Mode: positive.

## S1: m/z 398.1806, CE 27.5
**>30%** 147.0439 [C9H7O2+]
**5-30%** 119.0493 [C8H7O+] 72.0815 [C4H10N+]
**<5%** 91.0547 [C7H7+] 309.0962 398.1806 [C19H28NO8+ precursor] 148.0472 236.1279 90.0920 291.0858
Call: The ion is C19H28NO8+.

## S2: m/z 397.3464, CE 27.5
**>30%** 397.3467 [C28H45O+ precursor] 95.0861 [C7H11+] 121.1014 [C9H13+] 107.0859 [C8H11+] 217.1952 [C16H25+ (C12H20O lost)] 109.1015 [C8H13+]
**5-30%** 81.0705 [C6H9+] 119.0858 [C9H11+] 123.1171 [C9H15+] 135.1167 [C10H15+] 163.1485 [C12H19+] 69.0707 [C5H9+] 93.0706 [C7H9+] 133.1012 [C10H13+] 161.1331 [C12H17+] 207.1740 [C14H23O+ (C14H22 lost)] 177.1642 [C13H21+] 147.1165 [C11H15+] 79.0549 [C6H7+] 189.1639 [C14H21+] 105.0703 [C8H9+] 55.0551 [C4H7+] 67.0550 [C5H7+] 193.1592 [C13H21O+] 191.1794 [C14H23+] 111.1171 175.1481 [C13H19+] 205.1957 [C15H25+ (C13H20O lost)] 149.1326 [C11H17+] 137.1326 [C10H17+] 203.1799 [C15H23+ (C13H22O lost)]
**<5%** 83.0861 [C6H11+] 97.1016 [C7H13+] 287.2372 159.1174 [C12H15+] 145.1012 [C11H13+]
Call: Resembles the [M+H-H2O]+ spectrum of Katonic acid (CC1(C(=O)O)CCC2(C)CCC3(C)C(=CCC4C5(C)CCC(O)C(C)(C)C5CCC43C)C2C1, m/z 439.3571); the precursor differs by -C2H2O. Ion formula C28H45O+. The formula is firmer than the structure. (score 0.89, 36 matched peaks).

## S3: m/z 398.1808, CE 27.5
**>30%** 147.0439 [C9H7O2+]
**5-30%** 119.0493 [C8H7O+] 236.1279 [C13H18NO3+ (C6H10O5 lost)] 72.0815 [C4H10N+]
**<5%** 91.0547 [C7H7+] 90.0919 148.0475 85.0288 309.0970 69.0342 398.1782 [C19H28NO8+ precursor]
Call: C19H28NO8+; most likely C19H27NO8 as [M+H]+. No structure assigned.

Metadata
Species named by the depositors: Ormosia hosiei
Acquired on: Q Exactive
Data set: Reference metabolome of Ormosia hosiei, several tissues, redundant spectra removed
